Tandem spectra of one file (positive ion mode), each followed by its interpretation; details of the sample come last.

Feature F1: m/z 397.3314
81.070 [296] = C6H9+, 83.086 [227] = C6H11+, 93.070 [106] = C7H9+, 95.086 [384] = C7H11+, 97.101 [283] = C7H13+, 107.086 [161] = C8H11+, 109.101 [312] = C8H13+, 111.117 [147] = C8H15+, 121.101 [214] = C9H13+, 123.117 [222] = C9H15+, 135.117 [188] = C10H15+, 137.132 [119] = C10H17+, 149.133 [150] = C11H17+, 163.148 [131] = C12H19+, 333.315 [231] = C23H41O+ (CH2O2 + H2O lost), 343.300 [137] = C24H39O+ (3 H2O lost), 361.311 [1000] = C24H41O2+ (2 H2O lost), 379.319 [456]
Assignment: The ion is C24H45O4+. Eluted at 11.0 min.

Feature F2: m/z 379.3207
81.070 [352] = C6H9+, 83.086 [328] = C6H11+, 93.070 [154] = C7H9+, 95.086 [467] = C7H11+, 97.101 [361] = C7H13+, 107.086 [249] = C8H11+, 109.101 [578] = C8H13+, 111.117 [165] = C8H15+, 121.101 [262] = C9H13+, 123.117 [289] = C9H15+, 135.117 [191] = C10H15+, 137.133 [168] = C10H17+, 149.133 [167] = C11H17+, 256.235 [180], 279.093 [226], 333.316 [332], 361.310 [1000] = C24H41O2+ (H2O lost), 379.322 [690] = C24H43O3+ precursor
Assignment: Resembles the [M+H]+ spectrum of FA 20:2 (m/z 309.2788); the precursor differs by +C4H6O. Ion C24H43O3+, neutral C24H42O3. The link is tentative. Eluted at 11.1 min.

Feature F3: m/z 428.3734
81.070 [675] = C6H9+, 83.086 [370] = C6H11+, 93.070 [207] = C7H9+, 95.086 [1000] = C7H11+, 97.101 [405] = C7H13+, 107.086 [222] = C8H11+, 109.101 [821] = C8H13+, 111.117 [185] = C8H15+, 121.101 [271] = C9H13+, 123.117 [507] = C9H15+, 135.117 [349] = C10H15+, 137.133 [283] = C10H17+, 149.133 [253] = C11H17+, 151.148 [183] = C11H19+, 329.321 [267] = C24H41+ (CH9NO4 lost), 347.331 [527] = C24H43O+ (CH7NO3 lost), 375.327 [798] = C25H43O2+ (2 H2O + NH3 lost), 393.337 [851] = C25H45O3+ (H2O + NH3 lost)
Assignment: Ion C25H50NO4+, likely [M+NH4]+ of C25H46O4; structure open. Eluted at 11.0 min.

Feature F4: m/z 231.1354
108.056 [125] = C5H6N3+, 109.076 [101] = C6H9N2+, 110.072 [164] = C5H8N3+, 112.087 [121] = C5H10N3+, 122.071 [171] = C6H8N3+, 136.087 [112] = C7H10N3+ (C4H5N3 lost), 148.087 [267] = C8H10N3+ (C3H5N3 lost), 149.082 [564] = C7H9N4+ (C4H6N2 lost), 150.090 [108] = C7H10N4+•, 151.098 [135] = C7H11N4+ (C4H4N2 lost), 163.098 [173] = C8H11N4+ (C3H4N2 lost), 173.082 [172] = C9H9N4+ (C2H6N2 lost), 188.094 [113] = C9H10N5+ (C2H5N lost), 189.114 [382] = C10H13N4+ (CH2N2 lost), 190.109 [610] = C9H12N5+ (C2H3N lost), 191.117 [176] = C9H13N5+•, 214.109 [129] = C11H12N5+ (NH3 lost), 231.136 [1000] = C11H15N6+ precursor
Assignment: The ion is C11H15N6+. This ion alone may not settle the call. Eluted at 12.1 min.

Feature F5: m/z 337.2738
81.070 [167] = C6H9+, 83.086 [93] = C6H11+, 93.070 [124] = C7H9+, 95.086 [242] = C7H11+, 97.101 [100] = C7H13+, 107.086 [140] = C8H11+, 109.101 [176] = C8H13+, 121.101 [198] = C9H13+, 123.117 [93] = C9H15+, 135.117 [149] = C10H15+, 149.132 [99] = C11H17+, 165.128 [92] = C11H17O+, 179.143 [81] = C12H19O+, 193.159 [65] = C13H21O+, 273.257 [99] = C20H33+ (CH2O2 + H2O lost), 291.268 [432] = C20H35O+ (CH2O2 lost), 319.264 [1000] = C21H35O2+ (H2O lost), 337.275 [112] = C21H37O3+ precursor
Assignment: The ion is C21H37O3+. Eluted at 10.7 min.

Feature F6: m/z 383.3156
81.070 [116] = C6H9+, 83.086 [137] = C6H11+, 93.070 [67] = C7H9+, 95.086 [172] = C7H11+, 97.101 [138] = C7H13+, 107.086 [89] = C8H11+, 109.101 [131] = C8H13+, 111.117 [84] = C8H15+, 121.101 [105] = C9H13+, 123.117 [80] = C9H15+, 133.101 [53] = C10H13+, 135.117 [102] = C10H15+, 147.117 [54] = C11H15+, 149.133 [77] = C11H17+, 319.300 [210] = C22H39O+ (CH2O2 + H2O lost), 329.284 [71] = C23H37O+ (3 H2O lost), 347.295 [1000] = C23H39O2+ (2 H2O lost), 365.305 [132] = C23H41O3+ (H2O lost)
Assignment: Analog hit: Nephromopsic acid | CCCCCCCCCCCCCC1OC(=O)C(C)C1C(=O)O | [M+H]+ | delta +56.0626 | +C4H8. So [M+H]+ of C23H42O4. Treat the relationship as a lead only. Eluted at 11.0 min.

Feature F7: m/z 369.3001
81.071 [100], 83.087 [45], 93.071 [73], 95.087 [116], 97.103 [56], 107.087 [91], 109.103 [76], 121.101 [116] = C9H13+, 123.117 [52] = C9H15+, 133.101 [48] = C10H13+, 135.117 [108] = C10H15+, 147.117 [44] = C11H15+, 149.133 [92] = C11H17+, 163.148 [73] = C12H19+, 305.284 [117] = C21H37O+ (CH2O2 + H2O lost), 315.269 [84] = C22H35O+ (3 H2O lost), 333.279 [1000] = C22H37O2+ (2 H2O lost), 351.290 [162] = C22H39O3+ (H2O lost)
Assignment: The ion is C22H41O4+. Eluted at 10.8 min.

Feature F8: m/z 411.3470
81.070 [288] = C6H9+, 83.086 [263] = C6H11+, 95.086 [404] = C7H11+, 97.101 [284] = C7H13+, 107.086 [161] = C8H11+, 109.101 [351] = C8H13+, 111.117 [211] = C8H15+, 121.101 [232] = C9H13+, 123.117 [228] = C9H15+, 135.117 [224] = C10H15+, 137.133 [127] = C10H17+, 147.117 [146] = C11H15+, 149.133 [177], 163.149 [152] = C12H19+, 175.148 [119] = C13H19+, 347.332 [245] = C24H43O+ (CH2O2 + H2O lost), 375.326 [1000] = C25H43O2+ (2 H2O lost), 393.336 [275] = C25H45O3+ (H2O lost)
Assignment: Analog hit: Nephromopsic acid | CCCCCCCCCCCCCC1OC(=O)C(C)C1C(=O)O | [M+H]+ | delta +84.0939 | +C6H12. Ion C25H47O4+, neutral C25H46O4. The link is tentative. Eluted at 11.2 min.

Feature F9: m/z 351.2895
81.070 [136] = C6H9+, 83.086 [89] = C6H11+, 93.070 [84] = C7H9+, 95.086 [183] = C7H11+, 97.101 [90] = C7H13+, 107.086 [101] = C8H11+, 109.101 [152] = C8H13+, 121.101 [117] = C9H13+, 123.117 [83] = C9H15+, 133.101 [70] = C10H13+, 135.117 [83] = C10H15+, 149.133 [69] = C11H17+, 165.128 [72] = C11H17O+, 179.143 [77] = C12H19O+, 287.274 [92] = C21H35+ (CH2O2 + H2O lost), 305.284 [418] = C21H37O+ (CH2O2 lost), 333.279 [1000] = C22H37O2+ (H2O lost), 351.290 [71] = C22H39O3+ precursor
Assignment: The ion is C22H39O3+. Eluted at 10.9 min.

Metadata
Source given for the study: environmental samples
Acquired on: Q Exactive
Study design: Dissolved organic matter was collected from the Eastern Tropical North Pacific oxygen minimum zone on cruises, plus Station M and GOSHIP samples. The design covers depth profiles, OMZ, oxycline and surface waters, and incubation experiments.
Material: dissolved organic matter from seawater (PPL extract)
Extract: solid phase extraction (PPL), methanol
Method: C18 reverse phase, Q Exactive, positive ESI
Data set: Lab ETNP 2017 and 2018
